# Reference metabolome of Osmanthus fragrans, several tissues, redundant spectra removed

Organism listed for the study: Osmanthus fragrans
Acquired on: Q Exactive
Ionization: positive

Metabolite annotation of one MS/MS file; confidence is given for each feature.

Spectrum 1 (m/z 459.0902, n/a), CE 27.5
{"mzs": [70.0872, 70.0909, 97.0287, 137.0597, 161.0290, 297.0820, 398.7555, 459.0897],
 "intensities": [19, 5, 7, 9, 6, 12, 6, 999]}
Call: Unassigned.

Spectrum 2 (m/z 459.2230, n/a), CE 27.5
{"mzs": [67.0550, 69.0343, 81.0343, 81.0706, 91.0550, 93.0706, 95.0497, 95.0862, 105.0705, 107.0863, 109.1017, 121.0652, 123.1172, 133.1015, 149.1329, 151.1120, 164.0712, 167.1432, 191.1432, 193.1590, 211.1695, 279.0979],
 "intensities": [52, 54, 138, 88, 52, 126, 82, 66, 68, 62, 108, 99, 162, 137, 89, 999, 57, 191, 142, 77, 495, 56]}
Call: Ion C22H35O10+, likely [M+H]+ of C22H34O10; structure open. (p = 0.91)

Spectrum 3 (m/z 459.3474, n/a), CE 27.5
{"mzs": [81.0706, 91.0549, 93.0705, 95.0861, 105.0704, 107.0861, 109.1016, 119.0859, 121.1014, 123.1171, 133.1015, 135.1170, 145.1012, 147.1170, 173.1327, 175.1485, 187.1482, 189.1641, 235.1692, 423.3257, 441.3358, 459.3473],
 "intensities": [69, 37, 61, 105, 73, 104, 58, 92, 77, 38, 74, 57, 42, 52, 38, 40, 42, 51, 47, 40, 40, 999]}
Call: Ion C29H47O4+, likely [M+H]+ of C29H46O4; structure open. (p = 0.78)

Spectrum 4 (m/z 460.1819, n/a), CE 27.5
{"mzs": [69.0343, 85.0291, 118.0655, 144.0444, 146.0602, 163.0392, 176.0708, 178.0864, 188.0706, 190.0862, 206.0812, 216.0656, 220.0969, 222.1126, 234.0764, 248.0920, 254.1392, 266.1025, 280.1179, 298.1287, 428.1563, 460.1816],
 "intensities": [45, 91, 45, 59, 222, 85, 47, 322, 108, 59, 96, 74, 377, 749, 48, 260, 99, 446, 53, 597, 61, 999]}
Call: Tentative composition C20H30NO11+. (p = 0.83)

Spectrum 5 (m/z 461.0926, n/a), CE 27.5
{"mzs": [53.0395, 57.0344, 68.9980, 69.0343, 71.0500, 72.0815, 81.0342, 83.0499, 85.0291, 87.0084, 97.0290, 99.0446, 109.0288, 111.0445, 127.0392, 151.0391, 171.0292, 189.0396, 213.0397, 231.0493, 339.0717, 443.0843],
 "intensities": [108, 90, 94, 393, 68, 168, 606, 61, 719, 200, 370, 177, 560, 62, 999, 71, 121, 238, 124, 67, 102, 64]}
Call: Tentative composition C18H21O14+. (p = 0.75)

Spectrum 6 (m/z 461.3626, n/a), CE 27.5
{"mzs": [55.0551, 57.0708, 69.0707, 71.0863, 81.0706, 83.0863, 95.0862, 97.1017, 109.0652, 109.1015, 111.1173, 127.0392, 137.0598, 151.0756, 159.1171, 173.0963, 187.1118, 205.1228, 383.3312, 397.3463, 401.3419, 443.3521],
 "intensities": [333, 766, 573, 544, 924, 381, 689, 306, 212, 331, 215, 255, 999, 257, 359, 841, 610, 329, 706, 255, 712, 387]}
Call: Peaks explained: 137.0598 C8H9O2+, 81.0706 C6H9+. The ion is C29H49O4+. (p = 0.92)

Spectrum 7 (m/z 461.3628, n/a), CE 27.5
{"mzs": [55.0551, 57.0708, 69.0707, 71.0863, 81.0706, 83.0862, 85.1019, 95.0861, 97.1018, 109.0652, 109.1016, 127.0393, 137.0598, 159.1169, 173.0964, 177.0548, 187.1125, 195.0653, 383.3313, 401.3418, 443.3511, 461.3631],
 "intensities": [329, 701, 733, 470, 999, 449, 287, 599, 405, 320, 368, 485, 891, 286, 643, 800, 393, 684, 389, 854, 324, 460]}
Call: The ion is C29H49O4+. (p = 0.92)

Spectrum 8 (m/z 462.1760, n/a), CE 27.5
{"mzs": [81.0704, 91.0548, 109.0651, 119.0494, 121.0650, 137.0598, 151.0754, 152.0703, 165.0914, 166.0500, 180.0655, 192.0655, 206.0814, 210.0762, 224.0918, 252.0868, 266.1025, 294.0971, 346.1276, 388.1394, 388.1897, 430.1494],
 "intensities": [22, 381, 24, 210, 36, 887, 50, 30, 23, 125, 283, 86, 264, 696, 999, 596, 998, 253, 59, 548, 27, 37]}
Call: The ion is C23H28NO9+. (p = 0.96)

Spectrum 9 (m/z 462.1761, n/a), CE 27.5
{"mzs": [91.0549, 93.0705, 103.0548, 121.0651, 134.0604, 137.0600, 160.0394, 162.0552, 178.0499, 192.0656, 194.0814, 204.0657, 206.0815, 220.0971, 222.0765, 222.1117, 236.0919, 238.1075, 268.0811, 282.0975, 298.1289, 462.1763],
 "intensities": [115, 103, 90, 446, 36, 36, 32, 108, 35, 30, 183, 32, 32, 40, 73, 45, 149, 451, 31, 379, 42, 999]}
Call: The ion is C23H28NO9+. (p = 0.94)

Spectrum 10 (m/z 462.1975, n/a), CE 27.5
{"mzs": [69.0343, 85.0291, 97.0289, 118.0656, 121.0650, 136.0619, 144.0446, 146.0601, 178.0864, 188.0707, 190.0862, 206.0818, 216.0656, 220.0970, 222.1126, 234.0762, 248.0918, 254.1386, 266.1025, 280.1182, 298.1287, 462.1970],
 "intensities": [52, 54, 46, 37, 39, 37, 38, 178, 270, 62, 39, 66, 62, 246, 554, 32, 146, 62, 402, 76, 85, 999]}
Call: Fragment formulas: 298.1287 C14H20NO6+, 266.1025 C13H16NO5+, 248.0918 C13H14NO4+, 222.1126 C12H16NO3+, 220.0970 C12H14NO3+, 178.0864 C10H12NO2+. Formula only (level 4): ion C20H32NO11+; adduct uncertain.

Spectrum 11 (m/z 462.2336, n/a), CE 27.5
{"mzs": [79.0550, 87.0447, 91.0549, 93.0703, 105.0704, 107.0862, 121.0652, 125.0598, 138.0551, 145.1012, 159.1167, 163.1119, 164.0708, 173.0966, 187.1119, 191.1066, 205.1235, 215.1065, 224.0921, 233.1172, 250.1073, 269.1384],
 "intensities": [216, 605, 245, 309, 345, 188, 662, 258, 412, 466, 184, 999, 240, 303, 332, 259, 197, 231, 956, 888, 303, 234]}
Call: The ion is C21H36NO10+. (p = 0.98)

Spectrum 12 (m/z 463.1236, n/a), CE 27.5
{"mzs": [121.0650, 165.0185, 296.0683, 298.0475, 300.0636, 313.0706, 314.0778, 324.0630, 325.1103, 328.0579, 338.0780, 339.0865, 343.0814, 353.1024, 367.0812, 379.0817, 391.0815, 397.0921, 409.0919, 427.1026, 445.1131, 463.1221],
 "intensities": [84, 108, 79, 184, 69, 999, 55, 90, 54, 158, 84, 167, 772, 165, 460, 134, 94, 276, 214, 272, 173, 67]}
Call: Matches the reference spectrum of Isoscoparin. Formula C22H22O11, ion [M+H]+, structure COc1cc(-c2cc(=O)c3c(O)c(C4OC(CO)C(O)C(O)C4O)c(O)cc3o2)ccc1O.

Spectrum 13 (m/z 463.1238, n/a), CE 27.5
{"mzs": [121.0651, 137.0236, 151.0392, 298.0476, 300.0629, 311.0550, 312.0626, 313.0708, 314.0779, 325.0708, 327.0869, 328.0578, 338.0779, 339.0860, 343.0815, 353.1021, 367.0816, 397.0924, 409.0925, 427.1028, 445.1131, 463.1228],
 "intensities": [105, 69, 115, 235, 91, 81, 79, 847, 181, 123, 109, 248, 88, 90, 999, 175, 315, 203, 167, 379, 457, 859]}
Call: Assigned ions: 343.0815 C18H15O7+, 313.0708 C17H13O6+. The ion is C22H23O11+. (p = 1.00)

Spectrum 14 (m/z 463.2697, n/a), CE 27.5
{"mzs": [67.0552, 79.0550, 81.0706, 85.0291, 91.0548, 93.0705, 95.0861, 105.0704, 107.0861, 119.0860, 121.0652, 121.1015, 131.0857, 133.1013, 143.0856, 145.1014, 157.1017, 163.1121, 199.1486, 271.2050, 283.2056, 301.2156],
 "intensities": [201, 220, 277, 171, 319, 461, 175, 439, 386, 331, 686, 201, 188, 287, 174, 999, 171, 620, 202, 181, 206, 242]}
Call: The ion is C26H39O7+. (p = 0.90)

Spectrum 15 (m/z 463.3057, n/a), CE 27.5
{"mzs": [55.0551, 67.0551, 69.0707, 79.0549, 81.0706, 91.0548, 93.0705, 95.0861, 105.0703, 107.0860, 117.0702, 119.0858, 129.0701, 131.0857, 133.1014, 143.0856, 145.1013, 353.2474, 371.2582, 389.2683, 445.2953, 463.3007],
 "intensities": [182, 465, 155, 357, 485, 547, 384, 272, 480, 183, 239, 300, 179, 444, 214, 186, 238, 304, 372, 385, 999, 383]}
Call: The ion is C27H43O6+. (p = 0.93)

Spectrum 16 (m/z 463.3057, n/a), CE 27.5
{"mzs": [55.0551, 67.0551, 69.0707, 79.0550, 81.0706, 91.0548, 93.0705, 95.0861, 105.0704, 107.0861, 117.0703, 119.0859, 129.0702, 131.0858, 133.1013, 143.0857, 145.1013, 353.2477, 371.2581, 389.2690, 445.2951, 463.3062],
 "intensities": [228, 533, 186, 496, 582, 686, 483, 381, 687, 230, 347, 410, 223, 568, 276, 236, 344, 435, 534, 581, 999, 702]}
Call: Peaks explained: 445.2951 C27H41O5+, 105.0704 C8H9+, 91.0548 C7H7+, 81.0706 C6H9+. The ion is C27H43O6+. (p = 0.93)

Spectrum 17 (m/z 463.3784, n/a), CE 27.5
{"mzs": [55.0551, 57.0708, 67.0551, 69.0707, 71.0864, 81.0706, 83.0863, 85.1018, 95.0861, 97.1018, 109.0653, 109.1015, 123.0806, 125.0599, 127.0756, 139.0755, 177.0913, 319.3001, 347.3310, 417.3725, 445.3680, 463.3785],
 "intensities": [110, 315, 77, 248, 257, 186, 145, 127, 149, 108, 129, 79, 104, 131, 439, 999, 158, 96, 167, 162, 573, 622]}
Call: The ion is C29H51O4+. (p = 0.98)

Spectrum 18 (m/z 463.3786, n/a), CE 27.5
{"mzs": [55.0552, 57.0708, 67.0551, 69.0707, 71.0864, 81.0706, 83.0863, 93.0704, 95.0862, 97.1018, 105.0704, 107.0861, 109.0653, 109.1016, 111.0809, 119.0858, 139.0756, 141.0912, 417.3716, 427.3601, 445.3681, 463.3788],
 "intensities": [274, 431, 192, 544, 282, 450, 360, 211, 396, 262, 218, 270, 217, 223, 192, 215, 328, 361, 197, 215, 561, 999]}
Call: Main product ions: 445.3681 C29H49O3+, 81.0706 C6H9+, 69.0707 C5H9+. The ion is C29H51O4+. (p = 1.00).
Structure candidates for C29H50O4 [M+H]+, most likely first: Alpha-Tocospiro A, CC(=O)C1(O)C(C)=C(C)C(=O)C12CCC(C)(CCCC(C)CCCC(C)CCCC(C)C)O2 11% | CC1=C2CCC(C)(CCCC(C)CCCC(C)CCCC(C)C)OC23OC3(C)C(C)(O)C1=O 7% | CC1=C(CCC(C)(O)CCCC(C)CCCC(C)CCCC(C)C)C(=O)C2(C)OC2(C)C1=O 4% | CC1=C(C)C(=O)C2(CCC(C)(O)CCCC(C)CCCC(C)CCCC(C)C)OC2(C)C1=O 4% | other 74%

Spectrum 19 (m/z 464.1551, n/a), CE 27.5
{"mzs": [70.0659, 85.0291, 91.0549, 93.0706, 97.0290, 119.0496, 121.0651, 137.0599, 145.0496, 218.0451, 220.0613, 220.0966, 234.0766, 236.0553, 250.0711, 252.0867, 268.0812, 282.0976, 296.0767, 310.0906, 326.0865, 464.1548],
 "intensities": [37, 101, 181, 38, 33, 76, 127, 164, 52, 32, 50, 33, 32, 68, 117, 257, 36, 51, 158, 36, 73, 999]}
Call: Assigned ions: 252.0867 C12H14NO5+, 91.0549 C7H7+. Formula only (level 4): ion C22H26NO10+; adduct uncertain.

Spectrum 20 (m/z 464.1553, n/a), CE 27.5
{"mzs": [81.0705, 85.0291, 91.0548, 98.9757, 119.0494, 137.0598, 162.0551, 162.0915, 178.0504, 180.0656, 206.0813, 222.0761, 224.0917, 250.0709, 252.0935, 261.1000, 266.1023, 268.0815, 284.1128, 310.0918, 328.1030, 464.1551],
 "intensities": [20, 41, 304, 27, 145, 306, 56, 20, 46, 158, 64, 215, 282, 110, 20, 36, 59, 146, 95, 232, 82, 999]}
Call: Tentative composition C22H26NO10+. (p = 0.71)

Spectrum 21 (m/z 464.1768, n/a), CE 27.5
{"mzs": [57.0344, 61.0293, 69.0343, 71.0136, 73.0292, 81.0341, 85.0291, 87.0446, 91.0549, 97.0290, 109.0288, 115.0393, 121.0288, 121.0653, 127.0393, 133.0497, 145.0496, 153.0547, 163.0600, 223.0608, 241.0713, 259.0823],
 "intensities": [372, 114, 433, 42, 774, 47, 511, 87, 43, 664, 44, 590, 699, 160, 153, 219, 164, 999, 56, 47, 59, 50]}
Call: Level 2: Gaultherin | C19H26O12 | [M+NH4]+ | c1(OC2OC(COC3OCC(O)C(O)C3O)C(O)C(O)C2O)ccccc1C(=O)OC Stereochemistry is not determined.

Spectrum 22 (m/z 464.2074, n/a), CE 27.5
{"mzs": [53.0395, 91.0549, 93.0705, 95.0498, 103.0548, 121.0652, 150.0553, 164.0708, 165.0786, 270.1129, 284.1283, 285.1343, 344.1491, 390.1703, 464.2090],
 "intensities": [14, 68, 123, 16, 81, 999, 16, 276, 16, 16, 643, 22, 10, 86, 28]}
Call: The ion is C27H30NO6+. (p = 0.90)

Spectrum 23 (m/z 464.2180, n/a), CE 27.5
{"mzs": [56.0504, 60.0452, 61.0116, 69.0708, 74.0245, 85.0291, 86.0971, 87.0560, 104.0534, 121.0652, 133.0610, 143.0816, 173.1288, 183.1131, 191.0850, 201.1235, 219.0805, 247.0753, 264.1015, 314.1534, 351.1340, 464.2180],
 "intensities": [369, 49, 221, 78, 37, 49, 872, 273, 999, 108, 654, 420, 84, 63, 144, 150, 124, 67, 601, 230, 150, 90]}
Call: Ion C18H34N5O7S+, likely [M+H]+ of C18H33N5O7S; structure open. (p = 0.97).
Structure candidates for C18H33N5O7S [M+H]+, most likely first: CCC(C)C(N)C(=O)NC(CO)C(=O)NC(CCSC)C(=O)NC(CC(N)=O)C(=O)O (in silico) 13% | other 87%

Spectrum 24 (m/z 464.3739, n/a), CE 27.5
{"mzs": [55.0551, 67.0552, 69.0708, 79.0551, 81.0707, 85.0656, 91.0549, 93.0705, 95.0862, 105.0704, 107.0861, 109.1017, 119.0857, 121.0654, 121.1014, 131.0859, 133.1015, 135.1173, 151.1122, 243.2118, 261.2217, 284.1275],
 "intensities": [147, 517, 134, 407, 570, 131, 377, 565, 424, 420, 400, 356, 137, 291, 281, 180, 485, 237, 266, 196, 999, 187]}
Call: Ion C28H50NO4+, likely [M+NH4]+ of C28H46O4; structure open. (p = 0.94)

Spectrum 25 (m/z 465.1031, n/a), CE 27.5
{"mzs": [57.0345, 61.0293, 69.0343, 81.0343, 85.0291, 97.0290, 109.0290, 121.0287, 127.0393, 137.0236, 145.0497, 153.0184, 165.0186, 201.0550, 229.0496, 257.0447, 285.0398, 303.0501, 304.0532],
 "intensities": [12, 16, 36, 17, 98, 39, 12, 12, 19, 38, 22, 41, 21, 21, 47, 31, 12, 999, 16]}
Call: Fragment formulas: 303.0501 C15H11O7+, 229.0496 C13H9O4+, 153.0184 C7H5O4+, 85.0291 C4H5O2+. C21H20O12, seen as [M+H]+. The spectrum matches Hyperoside, C1(O)C(CO)OC(Oc2c(-c3ccc(O)c(O)c3)oc3cc(O)cc(O)c3c2=O)C(O)C1O (MSI level 2). Alternative with the same formula: Isoquercitroside (O=c1c(OC2OC(C(O)CO)C(O)C2O)c(-c2ccc(O)c(O)c2)oc2cc(O)cc(O)c12).
